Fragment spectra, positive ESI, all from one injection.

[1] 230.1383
(86.0965, 4) C5H12N+; (128.0703, 2); (140.1431, 9) C9H18N+ loss of C2H2O4; (156.0651, 2); (166.1224, 12) C10H16NO+ loss of CH2O2 + H2O; (168.1380, 12) C10H18NO+ loss of CH2O3; (169.1218, 2); (170.0808, 3); (184.1328, 82) C10H18NO2+ loss of CH2O2; (195.1012, 3); (212.1277, 24) C11H18NO3+ loss of H2O; (213.1111, 2); (230.1380, 100) C11H20NO4+ (precursor)
Likely formula C11H19NO4 ([M+H]+, ion C11H20NO4+). Likely class: Carboxylic acids and derivatives. Estimated probability 0.93. RT 6.8 min.
Candidates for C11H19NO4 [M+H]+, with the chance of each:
  1-(5-carboxypentyl)pyrrolidine-2-carboxylic acid, O=C(O)CCCCCN1CCCC1C(=O)O, p=24%
  CC(C)CC(C(=O)O)N1CCCC1C(=O)O, p=13%
  O=C(O)CCCC(NC1CCCC1)C(=O)O, p=5%
  C=CCCCNC(CCCC(=O)O)C(=O)O (in silico), p=3%
  not listed, p=55%

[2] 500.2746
(72.0810, 2) C4H10N+; (100.0757, 1); (137.0590, 1); (145.0281, 1); (177.0540, 19) C10H9O3+; (236.1274, 33) C13H18NO3+; (248.1272, 5) C14H18NO3+; (253.1546, 2) C13H21N2O3+; (307.2008, 5) C17H27N2O3+; (324.2274, 9) C17H30N3O3+; (482.2627, 1); (483.2479, 2) C27H35N2O6+ loss of NH3; (500.2741, 100) C27H38N3O6+ (precursor)
Likely formula C27H37N3O6 ([M+H]+, ion C27H38N3O6+). Estimated probability 0.97. RT 6.9 min.
Candidates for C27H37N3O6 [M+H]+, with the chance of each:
  COc1cc(C=CC(=O)NCCCCNCCCNC(=O)CCc2ccc(O)c(OC)c2)ccc1O (in silico), p=9%
  COc1cc(C=CC(=O)N(CCCCN)CCCNC(=O)CCc2ccc(O)c(OC)c2)ccc1O (in silico), p=5%
  not listed, p=86%

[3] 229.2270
(86.0966, 4) C5H12N+; (100.1122, 13) C6H14N+; (131.1538, 2) C7H19N2+ loss of C6H10O; (184.1691, 19) C11H22NO+ loss of C2H7N; (229.2268, 100) C13H29N2O+ (precursor)
Likely formula C13H28N2O ([M+H]+, ion C13H29N2O+). Estimated probability 0.92. RT 6.9 min.

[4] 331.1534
(119.0491, 3); (137.0594, 37) C8H9O2+; (149.0593, 14) C9H9O2+; (151.0750, 100) C9H11O2+; (157.0644, 6) C11H9O+; (161.0591, 4) C10H9O2+; (163.0748, 19) C10H11O2+; (165.0910, 4); (175.0750, 4); (177.0543, 34) C10H9O3+; (177.0905, 3); (178.0576, 43); (189.0907, 37) C12H13O2+; (195.0792, 3); (207.1007, 5) C12H15O3+; (223.0746, 5); (227.1063, 15) C15H15O2+; (249.0903, 3); (253.0843, 9); (253.1222, 11) C17H17O2+ loss of C2H6O3; (255.1007, 26) C16H15O3+ loss of C3H8O2; (267.1008, 4); (281.1158, 9); (285.1112, 23) C17H17O4+ loss of C2H6O; (287.1269, 74) C17H19O4+ loss of C2H4O; (301.1419, 3); (313.1406, 30); (331.1530, 36) C19H23O5+ (precursor)
Likely formula C19H22O5 ([M+H]+, ion C19H23O5+). Estimated probability 0.92. RT 7.0 min.

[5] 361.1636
(71.0495, 14) C4H7O+; (83.0494, 74) C5H7O+; (97.0649, 10) C6H9O+; (107.0492, 10) C7H7O+; (123.0804, 31) C8H11O+; (137.0594, 20) C8H9O2+; (151.0752, 22) C9H11O2+; (161.0596, 16) C10H9O2+; (163.0747, 22) C10H11O2+; (167.0698, 35) C9H11O3+; (181.0854, 78) C10H13O3+; (185.1171, 13) C10H17O3+; (189.0906, 73) C12H13O2+; (193.1219, 21) C12H17O2+; (203.1275, 9) C10H19O4+; (207.1004, 35) C12H15O3+; (211.1322, 100) C12H19O3+; (257.1159, 11); (285.1112, 28) C17H17O4+ loss of C3H8O2; (289.1787, 34) C18H25O3+ loss of C2O3; (307.1888, 55); (311.1289, 12); (315.1218, 21) C18H19O5+ loss of C2H6O; (317.1370, 28) C18H21O5+ loss of C2H4O; (325.1994, 27); (331.1536, 12) C19H23O5+ loss of CH2O; (343.1526, 31) C20H23O5+ loss of H2O; (361.1633, 66) C20H25O6+ (precursor)
Ion formula C20H25O6+; adduct and structure open. Estimated probability 1.00. RT 7.0 min.

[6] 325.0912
(67.0552, 3); (69.0344, 3); (71.0497, 8) C4H7O+; (81.0708, 3); (83.0494, 9) C5H7O+; (93.0706, 3); (97.0649, 6) C6H9O+; (97.1018, 2); (107.0497, 2); (109.0652, 3); (119.0856, 3); (121.0646, 5) C8H9O+; (121.1013, 2); (123.0803, 5) C8H11O+; (125.0595, 6) C7H9O2+; (125.0960, 4); (127.0386, 5) C6H7O3+; (135.0803, 3); (139.0752, 2); (163.0385, 100) C9H7O3+; (189.1112, 4); (211.1323, 4); (261.1826, 2); (271.1686, 4); (289.1793, 15); (307.0805, 6) C15H15O7+ loss of H2O; (307.1892, 21); (325.0910, 17) C15H17O8+ (precursor)
Ion formula C15H17O8+; adduct and structure open. Estimated probability 1.00. RT 7.1 min.
Candidates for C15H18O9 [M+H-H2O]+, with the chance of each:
  Caffeic acid hexoside, O=C(C=Cc1ccc(O)c(O)c1)OC1OC(CO)C(O)C(O)C1O, p=8%
  O=CC(OC(=O)C=Cc1ccc(O)c(O)c1)C(O)C(O)C(O)CO, p=5%
  O=C(C=Cc1ccc(O)c(O)c1)OC1C(O)OC(CO)C(O)C1O, p=4%
  not listed, p=83%

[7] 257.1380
(67.0547, 4) C5H7+; (81.0338, 10) C5H5O+; (81.0701, 3); (83.0858, 4) C6H11+; (91.0543, 4); (95.0491, 5) C6H7O+; (109.0646, 3); (109.1010, 5) C8H13+; (111.0803, 3); (119.0853, 3); (121.1009, 3); (131.0853, 4) C10H11+; (133.1010, 11) C10H13+; (141.0542, 13) C7H9O3+; (147.1165, 7) C11H15+; (149.0959, 3); (151.1111, 4) C10H15O+; (157.1008, 8) C12H13+; (161.0956, 4) C11H13O+ loss of C2H8O4; (175.1113, 20) C12H15O+ loss of CH6O4; (185.0956, 3); (193.1219, 50) C12H17O2+ loss of CH2O2 + H2O; (203.1062, 8) C13H15O2+ loss of 3 H2O; (211.1323, 100) C12H19O3+ loss of CH2O2; (221.1166, 15) C13H17O3+ loss of 2 H2O; (229.0601, 6); (239.1268, 22) C13H19O4+ loss of H2O; (257.1378, 38) C13H21O5+ (precursor)
Likely formula C13H20O5 ([M+H]+, ion C13H21O5+). Estimated probability 0.82. RT 7.2 min.

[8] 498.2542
(163.1108, 2); (181.1218, 4); (191.1061, 10) C12H15O2+; (209.1164, 6) C12H17O3+; (227.1273, 19) C12H19O4+; (283.1531, 88); (301.1637, 100) C15H25O6+; (366.1758, 2); (463.2157, 2)
Likely formula C21H36O12 ([M+NH4]+, ion C21H40NO12+). Estimated probability 0.97. RT 7.2 min.

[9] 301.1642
(57.0341, 2); (67.0548, 5) C5H7+; (79.0543, 1); (83.0494, 2); (109.1013, 8) C8H13+; (111.0441, 23) C6H7O2+; (111.0802, 3) C7H11O+; (121.0281, 2); (121.1010, 3) C9H13+; (131.0852, 1); (135.1165, 6) C10H15+; (145.1004, 4) C11H13+; (147.1160, 3) C11H15+; (149.0959, 3) C10H13O+; (153.1272, 13) C10H17O+; (163.1112, 25) C11H15O+; (173.0954, 5) C12H13O+; (181.1218, 40) C11H17O2+; (191.1063, 39) C12H15O2+; (209.1167, 11) C12H17O3+ loss of C3H8O3; (227.1271, 58) C12H19O4+ loss of C3H6O2; (241.0847, 2); (254.8878, 1); (259.1069, 7); (269.0799, 1); (283.1535, 11) C15H23O5+ loss of H2O; (284.1776, 2); (301.1636, 100) C15H25O6+ (precursor)
Ion formula probably C15H25O6+. Estimated probability 0.88. Co-elutes with scan 8, which gives this ion as a fragment: possibly formed in the source. RT 7.2 min.

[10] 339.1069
(69.0339, 3); (127.0390, 3); (145.0280, 4); (177.0542, 100) C10H9O3+; (195.0644, 2); (321.0958, 8) C16H17O7+ loss of H2O; (321.1695, 3); (339.1066, 30) C16H19O8+ (precursor)
Ion formula C16H19O8+; adduct and structure open. Estimated probability 1.00. RT 7.2 min.

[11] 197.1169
(67.0548, 2) C5H7+; (69.0339, 4) C4H5O+; (71.0132, 6) C3H3O2+; (71.0495, 2) C4H7O+; (83.0494, 14) C5H7O+; (93.0701, 3) C7H9+; (95.0495, 2) C6H7O+; (97.0650, 4) C6H9O+; (107.0856, 6) C8H11+ loss of C3H6O3; (109.0648, 6) C7H9O+ loss of C4H8O2; (109.1012, 9) C8H13+ loss of C3H4O3; (111.0807, 2) C7H11O+ loss of C4H6O2; (113.0597, 36) C6H9O2+ loss of C5H8O; (113.9640, 3); (119.0854, 3) C9H11+ loss of C2H6O3; (123.0808, 2); (123.1166, 3) C9H15+ loss of C2H2O3; (127.0755, 2) C7H11O2+ loss of C4H6O; (127.1121, 2) C8H15O+ loss of C3H2O2; (131.9747, 2); (133.1010, 12) C10H13+ loss of CH2O2 + H2O; (135.1165, 9) C10H15+ loss of CH2O3; (137.0958, 30) C9H13O+ loss of C2H4O2; (141.0542, 9) C7H9O3+ loss of C4H8; (151.1115, 10) C10H15O+ loss of CH2O2; (161.0957, 7) C11H13O+ loss of 2 H2O; (179.1062, 46) C11H15O2+ loss of H2O; (197.1177, 100) C11H17O3+ (precursor)
Ion formula C11H17O3+; adduct and structure open. Estimated probability 1.00. RT 7.3 min.

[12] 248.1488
(95.0857, 4); (149.0951, 4); (167.1063, 96) C10H15O2+ loss of CH7NO3; (177.0904, 9) C11H13O2+ loss of H9NO3; (195.1012, 99) C11H15O3+ loss of 2 H2O + NH3; (213.1116, 100) C11H17O4+ loss of H2O + NH3; (224.9263, 3)
Likely formula C11H18O5 ([M+NH4]+, ion C11H22NO5+). Estimated probability 0.98. RT 7.3 min.
Candidates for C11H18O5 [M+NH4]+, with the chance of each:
  4-oxoundecanedioic acid, O=C(O)CCCCCCC(=O)CCC(=O)O (in silico), p=13%
  6-oxoundecanedioic acid, O=C(O)CCCCC(=O)CCCCC(=O)O, p=4%
  5-oxoundecanedioic acid, O=C(O)CCCCCC(=O)CCCC(=O)O, p=3%
  not listed, p=80%

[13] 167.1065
(55.0184, 52) C3H3O+; (67.0547, 11) C5H7+; (69.0703, 11) C5H9+ loss of C5H6O2; (71.0496, 6) C4H7O+ loss of C6H8O; (79.0545, 21) C6H7+ loss of C4H8O2; (81.0701, 8) C6H9+ loss of C4H6O2; (83.0495, 17) C5H7O+ loss of C5H8O; (84.9600, 45); (85.0287, 9) C4H5O2+ loss of C6H10; (93.0701, 29) C7H9+ loss of C3H6O2; (95.0858, 8) C7H11+ loss of C3H4O2; (97.0650, 27) C6H9O+ loss of C4H6O; (102.9703, 11); (105.0698, 5) C8H9+ loss of C2H6O2; (107.0492, 13) C7H7O+ loss of C3H8O; (107.0855, 25) C8H11+ loss of C2H4O2; (109.1012, 4) C8H13+ loss of C2H2O2; (120.9807, 8); (121.1011, 44) C9H13+ loss of CH2O2; (125.9641, 7); (125.9859, 3); (131.0853, 17) C10H11+ loss of 2 H2O; (139.0756, 5) C8H11O2+ loss of C2H4; (139.1114, 100) C9H15O+ loss of CO; (143.9743, 3); (143.9963, 6); (149.0957, 29) C10H13O+ loss of H2O; (167.1062, 56) C10H15O2+ (precursor)
Ion formula C10H15O2+; adduct and structure open. Estimated probability 1.00. RT 7.3 min.

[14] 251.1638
(59.0497, 8) C3H7O+; (73.0652, 3) C4H9O+; (81.0700, 2) C6H9+; (85.0651, 2) C5H9O+; (107.0856, 4) C8H11+; (109.1013, 3) C8H13+; (121.1010, 3) C9H13+; (123.0800, 1) C8H11O+; (125.0957, 2) C8H13O+; (133.1010, 2) C10H13+; (135.1162, 3) C10H15+; (145.1008, 2) C11H13+; (151.1115, 2) C10H15O+; (173.0959, 3) C12H13O+ loss of C3H10O2; (173.1320, 7) C13H17+ loss of C2H6O3; (175.1114, 15) C12H15O+ loss of C3H8O2; (179.1427, 10) C12H19O+ loss of C3H4O2; (181.1581, 3) C12H21O+ loss of C3H2O2; (187.1113, 1) C13H15O+ loss of C2H8O2; (187.1476, 3) C14H19+ loss of CH2O2 + H2O; (189.1273, 3) C13H17O+ loss of C2H6O2; (191.1426, 8) C13H19O+ loss of C2H4O2; (205.1217, 3) C13H17O2+ loss of C2H6O; (205.1585, 3) C14H21O+ loss of CH2O2; (207.1370, 4) C13H19O2+ loss of C2H4O; (215.1425, 13) C15H19O+ loss of 2 H2O; (233.1529, 23) C15H21O2+ loss of H2O; (251.1635, 100) C15H23O3+ (precursor)
Likely formula C15H22O3 ([M+H]+, ion C15H23O3+). Estimated probability 0.82. RT 7.4 min.

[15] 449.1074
(72.0446, 6); (81.9219, 2); (89.0712, 21); (126.8592, 2); (213.1782, 2); (287.0542, 100) C15H11O6+; (449.1040, 11) C21H21O11+ (precursor)
Ion formula C21H21O11+; adduct and structure open. Estimated probability 0.96. RT 7.5 min.

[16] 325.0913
(69.0339, 4); (81.0338, 3); (109.0284, 3); (127.0391, 3); (163.0385, 100) C9H7O3+; (181.0492, 3); (271.1688, 2); (289.1784, 8); (307.0798, 17); (307.1885, 7); (325.0910, 17) C15H17O8+ (precursor)
Ion formula C15H17O8+; adduct and structure open. Estimated probability 1.00. RT 7.5 min.
Candidates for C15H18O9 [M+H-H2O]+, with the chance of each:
  Caffeic acid hexoside, O=C(C=Cc1ccc(O)c(O)c1)OC1OC(CO)C(O)C(O)C1O, p=8%
  O=CC(OC(=O)C=Cc1ccc(O)c(O)c1)C(O)C(O)C(O)CO, p=5%
  O=C(C=Cc1ccc(O)c(O)c1)OC1C(O)OC(CO)C(O)C1O, p=4%
  not listed, p=83%

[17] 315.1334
(108.0808, 7) C7H10N+; (110.0963, 3); (120.0807, 3); (126.0912, 3); (136.0755, 20) C8H10NO+; (138.0911, 11) C8H12NO+; (148.0753, 4); (154.0858, 33) C8H12NO2+; (162.0546, 100) C9H8NO2+; (166.0858, 53) C9H12NO2+; (227.1174, 3); (255.1122, 3); (269.1275, 7) C16H17N2O2+ loss of CH2O2; (273.1228, 5) C15H17N2O3+ loss of C2H2O; (287.1385, 5) C16H19N2O3+ loss of CO; (297.1225, 22) C17H17N2O3+ loss of H2O; (315.1328, 70) C17H19N2O4+ (precursor)
Likely formula C17H18N2O4 ([M+H]+, ion C17H19N2O4+). Estimated probability 0.87. RT 7.5 min.

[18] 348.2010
(59.0497, 7) C3H7O+; (71.0496, 11) C4H7O+; (76.8924, 4); (85.0286, 8) C4H5O2+; (93.0699, 8) C7H9+; (107.0855, 9) C8H11+; (109.0646, 5) C7H9O+; (109.1011, 12) C8H13+; (111.0804, 10) C7H11O+; (123.1168, 27) C9H15+; (133.1010, 12) C10H13+; (136.0611, 7); (136.1381, 4); (141.8194, 4); (145.0495, 5) C6H9O4+; (151.1113, 100) C10H15O+; (169.1219, 50) C10H17O2+; (204.0648, 4); (301.1177, 4); (330.1024, 4); (331.1744, 44) C16H27O7+ loss of NH3
Likely formula C16H26O7 ([M+NH4]+, ion C16H30NO7+). Estimated probability 0.99. RT 7.5 min.
Candidates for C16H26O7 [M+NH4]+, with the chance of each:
  Picrocrocin, CC1=C(C=O)C(C)(C)CC(OC2OC(CO)C(O)C(O)C2O)C1, p=23%
  Iridodial glucoside, CC1=COC(OC2OC(CO)C(O)C(O)C2O)C2C(C)CCC12, p=6%
  not listed, p=71%

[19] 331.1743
(59.0496, 10) C3H7O+; (71.0496, 13) C4H7O+; (85.0285, 14) C4H5O2+; (93.0701, 12) C7H9+; (99.0439, 4); (107.0858, 14) C8H11+; (109.0648, 9) C7H9O+; (109.1012, 27) C8H13+; (111.0805, 13) C7H11O+; (121.0649, 5) C8H9O+; (123.0806, 4); (123.1166, 35) C9H15+; (127.0384, 4) C6H7O3+; (133.1009, 14) C10H13+; (137.0596, 5) C8H9O2+; (145.0492, 4); (151.1113, 100) C10H15O+; (161.0594, 4); (169.1218, 24) C10H17O2+; (253.0846, 9); (266.8730, 5); (284.8839, 5); (285.1120, 4); (299.0543, 10); (306.0545, 3); (308.0692, 6); (313.0721, 3); (313.1061, 13)
Ion formula C16H27O7+; adduct and structure open. Estimated probability 1.00. RT 7.5 min.

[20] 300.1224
(89.0599, 6); (121.0647, 27) C8H9O+; (133.0857, 5); (138.0911, 7) C8H12NO+; (147.0438, 3); (163.0385, 100) C9H7O3+; (210.1486, 2); (282.1931, 4); (283.1751, 12); (300.1224, 80) C17H18NO4+ (precursor)
Ion formula C17H18NO4+; adduct and structure open. Estimated probability 1.00. RT 7.6 min.

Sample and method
Organism or sample type: Solanum
MS platform: Q Exactive Plus
Preparation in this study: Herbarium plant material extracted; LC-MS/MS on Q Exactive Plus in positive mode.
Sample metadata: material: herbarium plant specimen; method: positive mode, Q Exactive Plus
Title: RFA Herbarium Solanum samples 2018
Keywords: Solanum, Herbarium
